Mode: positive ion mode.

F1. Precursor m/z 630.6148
strong (>30%): 264.268 [C18H34N+]
medium (5-30%): 252.268 [C17H34N+] 282.279 [C18H36NO+]
weak (<5%): 265.271 612.607
Identity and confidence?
Level 3: Cer 18:1;O2/24:1 | C42H81NO3 | [M+H-H2O]+. Double-bond positions are not determined. Elutes at 24.3 min.

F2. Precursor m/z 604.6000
strong (>30%): 264.268 [C18H34N+]
medium (5-30%): 236.237 [C16H30N+] 252.268 [C17H34N+] 265.271 282.279 [C18H36NO+]
weak (<5%): 224.237 250.253 254.248 283.282 340.357
Annotation?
Level 3: Cer 18:1;O2/22:0 | C40H79NO3 | [M+H-H2O]+. Elutes at 24.3 min.

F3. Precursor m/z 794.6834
strong (>30%): 264.268 [C18H34N+]
medium (5-30%): 252.268 [C17H34N+] 282.279 [C18H36NO+] 616.638 [C42H82NO+ (C6H10O6 lost)]
weak (<5%): 265.271 368.388 614.622 632.633
Best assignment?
C48H92NO7+; most likely C48H93NO8 as [M+H-H2O]+. No structure assigned. Elutes at 24.3 min.

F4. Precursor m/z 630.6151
strong (>30%): 262.252 [C18H32N+]
medium (5-30%): 250.253 [C17H32N+] 264.268 [C18H34N+] 280.263 [C18H34NO+]
weak (<5%): 368.388
What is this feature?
Ion formula C42H80NO2+; adduct and structure open. Likely class: Fatty Acyls. Elutes at 24.4 min.

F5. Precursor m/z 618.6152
strong (>30%): 264.268 [C18H34N+]
medium (5-30%): 250.253 [C17H32N+] 252.268 [C17H34N+] 265.271 282.279 [C18H36NO+]
weak (<5%): 251.256 268.263 283.282 354.373 600.607
Identity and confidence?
Ion formula C41H80NO2+; adduct and structure open. Likely class: Sphingolipids. Elutes at 24.7 min.

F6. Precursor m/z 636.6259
strong (>30%): 264.268 [C18H34N+] 282.279 [C18H36NO+] 300.289 [C18H38NO2+] 636.628 [precursor]
medium (5-30%): 226.197 250.252 [C17H32N+] 252.268 [C17H34N+] 268.264 372.708 618.616 [C41H80NO2+ (H2O lost)]
Which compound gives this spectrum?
Head-group and chain ions give ceramide: Cer 18:1;O2/23:0, C41H81NO3, [M+H]+. Double-bond positions are not determined. Elutes at 24.7 min.

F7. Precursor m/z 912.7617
strong (>30%): 95.085 [C7H11+] 109.101 [C8H13+] 121.101 [C9H13+] 135.117 [C10H15+] 184.073 [C9H12O4+•] 599.503 [C39H67O4+] 601.517 [C39H69O4+] 613.482 [C39H65O5+] 615.496 [C39H67O5+] 894.751 [C57H100NO6+ (H2O lost)]
Which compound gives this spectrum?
The ion is best explained as C57H102NO7+. Elutes at 25.0 min.

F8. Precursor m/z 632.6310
strong (>30%): 264.268 [C18H34N+] 282.279 [C18H36NO+]
medium (5-30%): 252.269 265.272 283.282 368.389 [C24H50NO+] 632.635 [precursor]
weak (<5%): 253.272 614.623 615.627
Identity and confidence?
Lipid: Cer 18:1;O2/24:0 (C42H83NO3, [M+H-H2O]+). Double-bond positions are not determined. Elutes at 25.1 min.

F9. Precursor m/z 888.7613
strong (>30%): 279.231 [C18H31O2+] 575.502 [C37H67O4+] 591.497 [C37H67O5+] 615.497 [C39H67O5+]
medium (5-30%): 95.085 [C7H11+] 109.101 [C8H13+] 147.117 [C11H15+] 165.127 [C11H17O+] 184.073 [C9H12O4+•] 263.236 [C18H31O+]
Which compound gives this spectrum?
Ion formula probably C55H102NO7+. Elutes at 25.1 min.

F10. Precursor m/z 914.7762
strong (>30%): 317.208 601.518 [C39H69O4+] 615.496 [C39H67O5+] 617.512 [C39H69O5+]
medium (5-30%): 95.085 [C7H11+] 109.101 [C8H13+] 147.117 [C11H15+] 279.231 [C18H31O2+] 315.192 599.502 [C39H67O4+]
What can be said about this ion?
Ion formula probably C57H104NO7+. Elutes at 25.2 min.

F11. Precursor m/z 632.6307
strong (>30%): 264.268 [C18H34N+]
medium (5-30%): 252.268 [C17H34N+] 282.279 [C18H36NO+]
weak (<5%): 368.388 614.622
Best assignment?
Lipid: Cer 18:1;O2/24:0 (C42H83NO3, [M+H-H2O]+). Double-bond positions are not determined. Elutes at 25.2 min.

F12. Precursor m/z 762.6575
strong (>30%): 463.377 [C29H51O4+] 465.393 [C29H53O4+] 601.518 [C39H69O4+ (C8H19NO2 lost)]
medium (5-30%): 95.085 [C7H11+] 109.101 [C8H13+] 121.101 [C9H13+] 127.112 [C8H15O+] 135.117 [C10H15+] 263.237 [C18H31O+] 265.252 [C18H33O+]
Which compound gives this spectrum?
triacylglycerol; TG 44:3; C47H84O6; [M+NH4]+. Elutes at 25.3 min.

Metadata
Organism or sample type: Homo sapiens
Acquired on: LTQ Velos ETD
Method: LC-MS/MS lipidomics, positive mode
Clinical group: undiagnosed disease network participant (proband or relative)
Material: blood plasma
Project: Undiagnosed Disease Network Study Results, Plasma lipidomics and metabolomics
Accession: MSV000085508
